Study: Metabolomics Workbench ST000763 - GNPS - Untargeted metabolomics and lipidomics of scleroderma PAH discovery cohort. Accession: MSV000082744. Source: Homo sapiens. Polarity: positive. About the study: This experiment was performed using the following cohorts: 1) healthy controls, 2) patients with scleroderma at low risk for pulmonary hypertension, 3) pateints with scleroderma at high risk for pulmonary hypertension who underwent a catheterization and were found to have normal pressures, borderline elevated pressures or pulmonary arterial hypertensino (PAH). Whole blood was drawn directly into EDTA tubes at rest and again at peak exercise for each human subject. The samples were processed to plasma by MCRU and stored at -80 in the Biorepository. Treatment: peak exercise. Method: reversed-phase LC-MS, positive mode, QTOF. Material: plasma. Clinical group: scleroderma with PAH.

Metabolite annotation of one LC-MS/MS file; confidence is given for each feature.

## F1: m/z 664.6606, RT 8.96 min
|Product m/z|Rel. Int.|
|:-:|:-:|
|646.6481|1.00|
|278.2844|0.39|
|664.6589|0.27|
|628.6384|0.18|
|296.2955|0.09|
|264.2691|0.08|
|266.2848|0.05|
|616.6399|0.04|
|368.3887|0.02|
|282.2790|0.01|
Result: Ion formula C43H86NO3+; adduct and structure open. Likely class: Sphingolipids. Estimated probability 1.00.
Assigned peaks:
664.6589: C43H86NO3+ (precursor)
646.6481: C43H84NO2+ (loss of H2O)
628.6384: C43H82NO+ (loss of 2 H2O)
616.6399: C42H82NO+ (loss of CH4O2)
296.2955: C19H38NO+
278.2844: C19H36N+
266.2848: C18H36N+
264.2691: C18H34N+

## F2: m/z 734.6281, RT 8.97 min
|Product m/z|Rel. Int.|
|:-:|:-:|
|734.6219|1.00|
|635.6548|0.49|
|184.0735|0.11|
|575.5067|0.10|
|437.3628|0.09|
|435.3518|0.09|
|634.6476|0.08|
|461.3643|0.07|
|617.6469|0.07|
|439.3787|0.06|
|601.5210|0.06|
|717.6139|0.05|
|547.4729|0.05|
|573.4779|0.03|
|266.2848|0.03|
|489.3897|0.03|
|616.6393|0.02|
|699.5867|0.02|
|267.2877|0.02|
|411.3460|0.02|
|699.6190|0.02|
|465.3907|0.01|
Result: [M+NH4]+ of TG 42:3, C45H80O6 (rule-based lipid annotation).
Assigned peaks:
634.6476: C42H84NO2+ (loss of C3O4)
616.6393: C42H82NO+
601.5210: C39H69O4+
575.5067: C37H67O4+
547.4729: C35H63O4+
461.3643: C29H49O4+
439.3787: C27H51O4+
437.3628: C27H49O4+
266.2848: C18H36N+

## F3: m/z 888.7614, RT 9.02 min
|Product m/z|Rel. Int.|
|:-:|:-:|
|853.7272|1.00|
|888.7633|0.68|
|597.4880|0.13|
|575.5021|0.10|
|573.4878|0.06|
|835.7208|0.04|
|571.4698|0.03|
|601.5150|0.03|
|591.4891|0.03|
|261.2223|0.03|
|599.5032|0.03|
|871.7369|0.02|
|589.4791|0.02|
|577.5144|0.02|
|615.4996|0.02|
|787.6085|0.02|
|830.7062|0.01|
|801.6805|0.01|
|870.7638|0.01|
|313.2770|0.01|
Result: Ion C55H102NO7+, likely [M+NH4]+ of C55H98O7; structure open. Likely class: Glycerolipids. Estimated probability 0.99.
Assigned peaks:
888.7633: C55H102NO7+ (precursor)
853.7272: C55H97O6+ (loss of H2O + NH3)
835.7208: C55H95O5+ (loss of 2 H2O + NH3)
575.5021: C37H67O4+
573.4878: C37H65O4+

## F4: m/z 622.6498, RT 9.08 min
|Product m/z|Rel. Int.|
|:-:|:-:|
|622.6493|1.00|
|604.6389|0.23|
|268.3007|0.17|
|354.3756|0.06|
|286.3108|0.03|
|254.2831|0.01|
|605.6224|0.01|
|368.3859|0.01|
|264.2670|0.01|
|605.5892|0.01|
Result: Ion formula C41H84NO2+; adduct and structure open. Likely class: Fatty Acyls. Estimated probability 1.00.
Assigned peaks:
622.6493: C41H84NO2+ (precursor)
605.6224: C41H81O2+ (loss of NH3)
604.6389: C41H82NO+ (loss of H2O)
354.3756: C23H48NO+
286.3108: C18H40NO+
268.3007: C18H38N+

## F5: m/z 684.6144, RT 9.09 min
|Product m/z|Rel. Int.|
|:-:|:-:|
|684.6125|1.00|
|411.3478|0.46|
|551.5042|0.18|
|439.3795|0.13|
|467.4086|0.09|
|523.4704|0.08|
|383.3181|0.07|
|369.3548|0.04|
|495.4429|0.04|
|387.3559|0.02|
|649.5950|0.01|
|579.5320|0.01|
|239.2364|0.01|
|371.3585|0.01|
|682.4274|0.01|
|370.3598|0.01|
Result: triacylglycerol; TG 38:0; C41H78O6; [M+NH4]+.
Assigned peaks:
684.6125: C41H82NO6+ (precursor)
551.5042: C35H67O4+
523.4704: C33H63O4+
495.4429: C31H59O4+
467.4086: C29H55O4+
439.3795: C27H51O4+
411.3478: C25H47O4+
383.3181: C23H43O4+

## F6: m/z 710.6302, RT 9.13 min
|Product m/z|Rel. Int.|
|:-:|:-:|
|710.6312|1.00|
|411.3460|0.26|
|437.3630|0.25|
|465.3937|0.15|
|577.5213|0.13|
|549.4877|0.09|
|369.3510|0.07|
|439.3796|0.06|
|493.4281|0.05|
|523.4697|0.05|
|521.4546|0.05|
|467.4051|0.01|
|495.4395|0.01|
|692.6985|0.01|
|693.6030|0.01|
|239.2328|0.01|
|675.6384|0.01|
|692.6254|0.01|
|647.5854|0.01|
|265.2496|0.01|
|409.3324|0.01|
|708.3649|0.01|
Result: [M+NH4]+ of TG 40:1, C43H80O6 (rule-based lipid annotation). Sum composition; the individual chains are not resolved.
Assigned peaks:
710.6312: C43H84NO6+ (precursor)
693.6030: C43H81O6+ (loss of NH3)
577.5213: C37H69O4+
549.4877: C35H65O4+
521.4546: C33H61O4+
495.4395: C31H59O4+
493.4281: C31H57O4+
465.3937: C29H53O4+
439.3796: C27H51O4+
437.3630: C27H49O4+
411.3460: C25H47O4+
369.3510: C27H45+

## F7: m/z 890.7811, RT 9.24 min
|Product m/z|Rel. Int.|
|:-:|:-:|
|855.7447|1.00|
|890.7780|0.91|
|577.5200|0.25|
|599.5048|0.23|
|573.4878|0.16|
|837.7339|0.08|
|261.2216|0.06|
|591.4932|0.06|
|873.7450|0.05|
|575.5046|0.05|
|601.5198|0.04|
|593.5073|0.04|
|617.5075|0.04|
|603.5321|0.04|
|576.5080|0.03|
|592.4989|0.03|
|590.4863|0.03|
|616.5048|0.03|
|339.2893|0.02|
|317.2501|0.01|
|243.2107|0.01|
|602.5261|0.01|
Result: Ion C55H104NO7+, likely [M+NH4]+ of C55H100O7; structure open. Estimated probability 0.99.
Assigned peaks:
890.7780: C55H104NO7+ (precursor)
855.7447: C55H99O6+ (loss of H2O + NH3)
837.7339: C55H97O5+ (loss of 2 H2O + NH3)
601.5198: C39H69O4+
577.5200: C37H69O4+
575.5046: C37H67O4+
573.4878: C37H65O4+
261.2216: C18H29O+

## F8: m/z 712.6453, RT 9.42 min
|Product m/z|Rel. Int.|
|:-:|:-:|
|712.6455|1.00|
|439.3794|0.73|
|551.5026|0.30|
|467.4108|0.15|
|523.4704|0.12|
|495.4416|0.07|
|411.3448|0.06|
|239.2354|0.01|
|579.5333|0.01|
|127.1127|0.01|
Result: Lipid: TG 40:0 (C43H82O6, [M+NH4]+).
Assigned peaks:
712.6455: C43H86NO6+ (precursor)
551.5026: C35H67O4+
523.4704: C33H63O4+
495.4416: C31H59O4+
467.4108: C29H55O4+
439.3794: C27H51O4+

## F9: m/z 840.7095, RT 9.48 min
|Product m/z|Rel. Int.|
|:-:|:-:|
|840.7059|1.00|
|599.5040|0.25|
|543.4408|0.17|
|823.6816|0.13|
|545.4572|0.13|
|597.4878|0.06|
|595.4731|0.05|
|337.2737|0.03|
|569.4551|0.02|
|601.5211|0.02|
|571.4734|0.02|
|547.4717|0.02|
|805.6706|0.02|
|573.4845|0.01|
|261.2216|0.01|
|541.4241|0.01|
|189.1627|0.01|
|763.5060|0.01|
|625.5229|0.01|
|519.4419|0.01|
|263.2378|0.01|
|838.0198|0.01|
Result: Level 3: TG 50:6 | C53H90O6 | [M+NH4]+. Sum composition; the individual chains are not resolved.
Assigned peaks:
840.7059: C53H94NO6+ (precursor)
823.6816: C53H91O6+ (loss of NH3)
805.6706: C53H89O5+ (loss of H2O + NH3)
601.5211: C39H69O4+
599.5040: C39H67O4+
597.4878: C39H65O4+
595.4731: C39H63O4+
571.4734: C37H63O4+
569.4551: C37H61O4+
547.4717: C35H63O4+
545.4572: C35H61O4+
543.4408: C35H59O4+
337.2737: C21H37O3+

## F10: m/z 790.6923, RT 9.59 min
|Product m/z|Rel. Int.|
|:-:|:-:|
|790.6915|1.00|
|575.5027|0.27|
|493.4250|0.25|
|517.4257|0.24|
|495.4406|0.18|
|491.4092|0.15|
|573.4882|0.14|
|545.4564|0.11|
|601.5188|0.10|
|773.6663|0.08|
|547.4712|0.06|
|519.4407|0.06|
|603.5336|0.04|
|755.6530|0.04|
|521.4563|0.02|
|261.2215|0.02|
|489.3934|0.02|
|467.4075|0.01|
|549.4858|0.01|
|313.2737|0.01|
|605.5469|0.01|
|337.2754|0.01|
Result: triacylglycerol; TG 46:3; C49H88O6; [M+NH4]+.
Assigned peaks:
790.6915: C49H92NO6+ (precursor)
773.6663: C49H89O6+ (loss of NH3)
755.6530: C49H87O5+ (loss of H2O + NH3)
603.5336: C39H71O4+
601.5188: C39H69O4+
575.5027: C37H67O4+
573.4882: C37H65O4+
549.4858: C35H65O4+
547.4712: C35H63O4+
545.4564: C35H61O4+
521.4563: C33H61O4+
519.4407: C33H59O4+
517.4257: C33H57O4+
495.4406: C31H59O4+
493.4250: C31H57O4+
491.4092: C31H55O4+
489.3934: C31H53O4+
313.2737: C19H37O3+
261.2215: C18H29O+

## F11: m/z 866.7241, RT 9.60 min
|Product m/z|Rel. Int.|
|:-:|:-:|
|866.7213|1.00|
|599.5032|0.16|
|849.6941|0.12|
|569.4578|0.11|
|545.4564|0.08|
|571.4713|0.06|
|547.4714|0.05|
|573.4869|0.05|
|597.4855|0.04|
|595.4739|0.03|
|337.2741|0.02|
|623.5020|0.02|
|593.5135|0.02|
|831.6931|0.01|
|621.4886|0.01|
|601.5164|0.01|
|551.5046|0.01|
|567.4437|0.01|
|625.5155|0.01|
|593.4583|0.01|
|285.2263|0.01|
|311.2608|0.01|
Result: triacylglycerol; TG 52:7; C55H92O6; [M+NH4]+.
Assigned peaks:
866.7213: C55H96NO6+ (precursor)
849.6941: C55H93O6+ (loss of NH3)
623.5020: C41H67O4+
621.4886: C41H65O4+
599.5032: C39H67O4+
597.4855: C39H65O4+
595.4739: C39H63O4+
593.5135: C37H69O5+
593.4583: C39H61O4+
573.4869: C37H65O4+
571.4713: C37H63O4+
569.4578: C37H61O4+
567.4437: C37H59O4+
551.5046: C35H67O4+
547.4714: C35H63O4+
545.4564: C35H61O4+
337.2741: C21H37O3+

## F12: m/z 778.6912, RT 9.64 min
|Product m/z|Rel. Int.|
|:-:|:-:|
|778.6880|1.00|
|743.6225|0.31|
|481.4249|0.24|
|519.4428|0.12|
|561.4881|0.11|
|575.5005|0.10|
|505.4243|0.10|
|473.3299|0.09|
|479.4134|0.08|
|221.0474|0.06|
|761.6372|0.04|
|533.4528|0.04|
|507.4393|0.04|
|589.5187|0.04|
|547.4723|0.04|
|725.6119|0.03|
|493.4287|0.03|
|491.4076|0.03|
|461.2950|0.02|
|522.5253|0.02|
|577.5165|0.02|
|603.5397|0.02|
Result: [M+NH4]+ of TG 45:2, C48H88O6 (rule-based lipid annotation).
Assigned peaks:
778.6880: C48H92NO6+ (precursor)
589.5187: C38H69O4+
561.4881: C36H65O4+
547.4723: C35H63O4+
522.5253: C34H68NO2+
519.4428: C33H59O4+
507.4393: C32H59O4+
505.4243: C32H57O4+
493.4287: C31H57O4+
481.4249: C30H57O4+

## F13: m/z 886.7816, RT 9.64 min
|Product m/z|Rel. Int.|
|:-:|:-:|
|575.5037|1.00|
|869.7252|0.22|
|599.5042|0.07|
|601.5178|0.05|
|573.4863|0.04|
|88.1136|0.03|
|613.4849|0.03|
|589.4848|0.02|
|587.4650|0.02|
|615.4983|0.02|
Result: [M+NH4]+ of TG 53:4, C56H100O6 (rule-based lipid annotation).
Assigned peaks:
601.5178: C39H69O4+
599.5042: C39H67O4+
575.5037: C37H67O4+
573.4863: C37H65O4+

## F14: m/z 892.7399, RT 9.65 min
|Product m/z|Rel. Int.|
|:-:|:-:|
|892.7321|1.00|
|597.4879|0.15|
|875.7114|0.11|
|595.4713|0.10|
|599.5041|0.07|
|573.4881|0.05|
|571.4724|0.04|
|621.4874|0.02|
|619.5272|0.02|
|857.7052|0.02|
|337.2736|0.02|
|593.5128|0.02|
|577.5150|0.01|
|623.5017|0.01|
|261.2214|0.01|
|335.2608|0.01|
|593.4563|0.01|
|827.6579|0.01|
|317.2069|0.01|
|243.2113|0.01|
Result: Level 3: TG 54:8 | C57H94O6 | [M+NH4]+.
Assigned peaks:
892.7321: C57H98NO6+ (precursor)
875.7114: C57H95O6+ (loss of NH3)
857.7052: C57H93O5+ (loss of H2O + NH3)
623.5017: C41H67O4+
621.4874: C41H65O4+
599.5041: C39H67O4+
597.4879: C39H65O4+
595.4713: C39H63O4+
593.5128: C37H69O5+
593.4563: C39H61O4+
573.4881: C37H65O4+
571.4724: C37H63O4+
337.2736: C21H37O3+
261.2214: C18H29O+

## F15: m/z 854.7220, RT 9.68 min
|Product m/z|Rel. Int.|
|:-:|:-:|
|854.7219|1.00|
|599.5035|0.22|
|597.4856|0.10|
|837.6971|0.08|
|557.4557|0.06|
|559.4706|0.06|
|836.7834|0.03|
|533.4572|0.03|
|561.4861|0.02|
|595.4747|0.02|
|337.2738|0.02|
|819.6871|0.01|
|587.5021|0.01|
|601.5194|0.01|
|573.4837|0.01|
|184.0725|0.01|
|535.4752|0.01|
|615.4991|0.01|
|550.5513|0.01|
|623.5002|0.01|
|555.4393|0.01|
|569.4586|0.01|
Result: [M+NH4]+ of TG 51:6, C54H92O6 (rule-based lipid annotation). Only the total of carbons and double bonds is known.
Assigned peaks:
854.7219: C54H96NO6+ (precursor)
837.6971: C54H93O6+ (loss of NH3)
819.6871: C54H91O5+ (loss of H2O + NH3)
601.5194: C39H69O4+
599.5035: C39H67O4+
597.4856: C39H65O4+
595.4747: C39H63O4+
587.5021: C38H67O4+
561.4861: C36H65O4+
559.4706: C36H63O4+
557.4557: C36H61O4+
533.4572: C34H61O4+
337.2738: C21H37O3+

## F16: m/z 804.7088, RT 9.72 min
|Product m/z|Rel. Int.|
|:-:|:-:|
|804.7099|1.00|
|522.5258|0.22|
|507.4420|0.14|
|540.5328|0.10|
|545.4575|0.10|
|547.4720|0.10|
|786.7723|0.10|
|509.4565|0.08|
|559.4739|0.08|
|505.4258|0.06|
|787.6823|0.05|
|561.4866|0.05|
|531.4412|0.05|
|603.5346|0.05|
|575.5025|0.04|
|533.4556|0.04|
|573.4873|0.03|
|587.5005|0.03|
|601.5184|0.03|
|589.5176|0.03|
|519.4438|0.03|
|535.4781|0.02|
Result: Ion formula C50H94NO6+; adduct and structure open. Likely class: Glycerolipids. Estimated probability 0.98.
Assigned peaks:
804.7099: C50H94NO6+ (precursor)
787.6823: C50H91O6+ (loss of NH3)
603.5346: C39H71O4+
601.5184: C39H69O4+
589.5176: C38H69O4+
575.5025: C37H67O4+
573.4873: C37H65O4+
561.4866: C36H65O4+
559.4739: C36H63O4+
547.4720: C35H63O4+
545.4575: C35H61O4+
533.4556: C34H61O4+
531.4412: C34H59O4+
522.5258: C34H68NO2+
519.4438: C33H59O4+
509.4565: C32H61O4+
507.4420: C32H59O4+
505.4258: C32H57O4+

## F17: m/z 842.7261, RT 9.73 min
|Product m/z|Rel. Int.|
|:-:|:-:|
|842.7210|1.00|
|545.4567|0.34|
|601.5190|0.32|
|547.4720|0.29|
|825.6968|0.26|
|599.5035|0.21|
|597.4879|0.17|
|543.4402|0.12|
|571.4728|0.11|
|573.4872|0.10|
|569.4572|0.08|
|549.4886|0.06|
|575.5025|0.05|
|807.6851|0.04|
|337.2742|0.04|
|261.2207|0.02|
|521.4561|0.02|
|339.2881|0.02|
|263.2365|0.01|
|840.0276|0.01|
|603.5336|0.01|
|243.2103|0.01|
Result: [M+NH4]+ of TG 50:5, C53H92O6 (rule-based lipid annotation). Only the total of carbons and double bonds is known.
Assigned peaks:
842.7210: C53H96NO6+ (precursor)
825.6968: C53H93O6+ (loss of NH3)
807.6851: C53H91O5+ (loss of H2O + NH3)
601.5190: C39H69O4+
599.5035: C39H67O4+
597.4879: C39H65O4+
575.5025: C37H67O4+
573.4872: C37H65O4+
571.4728: C37H63O4+
569.4572: C37H61O4+
549.4886: C35H65O4+
547.4720: C35H63O4+
545.4567: C35H61O4+
543.4402: C35H59O4+
521.4561: C33H61O4+
337.2742: C21H37O3+
263.2365: C18H31O+
261.2207: C18H29O+

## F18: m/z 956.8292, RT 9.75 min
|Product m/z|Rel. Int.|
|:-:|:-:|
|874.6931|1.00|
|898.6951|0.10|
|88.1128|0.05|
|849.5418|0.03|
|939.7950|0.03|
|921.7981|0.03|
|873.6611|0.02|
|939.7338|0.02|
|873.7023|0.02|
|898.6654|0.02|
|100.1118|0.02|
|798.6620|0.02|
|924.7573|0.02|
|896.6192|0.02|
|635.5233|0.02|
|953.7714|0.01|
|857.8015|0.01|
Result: No confident match or formula.

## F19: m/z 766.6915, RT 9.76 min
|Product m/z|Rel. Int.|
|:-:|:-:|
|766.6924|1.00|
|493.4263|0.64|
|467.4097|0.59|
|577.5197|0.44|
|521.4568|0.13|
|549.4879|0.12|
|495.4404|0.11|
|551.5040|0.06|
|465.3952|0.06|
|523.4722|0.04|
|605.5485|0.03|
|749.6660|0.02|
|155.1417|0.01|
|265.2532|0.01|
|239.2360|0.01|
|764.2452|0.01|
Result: triacylglycerol; TG 44:1; C47H88O6; [M+NH4]+.
Assigned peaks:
766.6924: C47H92NO6+ (precursor)
605.5485: C39H73O4+
577.5197: C37H69O4+
551.5040: C35H67O4+
549.4879: C35H65O4+
523.4722: C33H63O4+
521.4568: C33H61O4+
495.4404: C31H59O4+
493.4263: C31H57O4+
467.4097: C29H55O4+
465.3952: C29H53O4+

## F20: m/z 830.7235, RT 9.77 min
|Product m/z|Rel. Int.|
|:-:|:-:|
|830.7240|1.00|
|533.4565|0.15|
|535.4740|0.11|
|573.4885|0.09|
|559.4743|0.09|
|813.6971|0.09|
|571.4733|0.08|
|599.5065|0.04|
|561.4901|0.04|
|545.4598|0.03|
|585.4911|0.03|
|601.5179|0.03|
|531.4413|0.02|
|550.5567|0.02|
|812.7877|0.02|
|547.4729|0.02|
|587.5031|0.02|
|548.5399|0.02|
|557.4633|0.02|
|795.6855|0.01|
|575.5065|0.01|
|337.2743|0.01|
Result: triacylglycerol; TG 49:4; C52H92O6; [M+NH4]+.
Assigned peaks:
830.7240: C52H96NO6+ (precursor)
813.6971: C52H93O6+ (loss of NH3)
795.6855: C52H91O5+ (loss of H2O + NH3)
601.5179: C39H69O4+
599.5065: C39H67O4+
587.5031: C38H67O4+
585.4911: C38H65O4+
575.5065: C37H67O4+
573.4885: C37H65O4+
571.4733: C37H63O4+
561.4901: C36H65O4+
559.4743: C36H63O4+
550.5567: C36H72NO2+
548.5399: C36H70NO2+
547.4729: C35H63O4+
545.4598: C35H61O4+
535.4740: C34H63O4+
533.4565: C34H61O4+
531.4413: C34H59O4+
337.2743: C21H37O3+
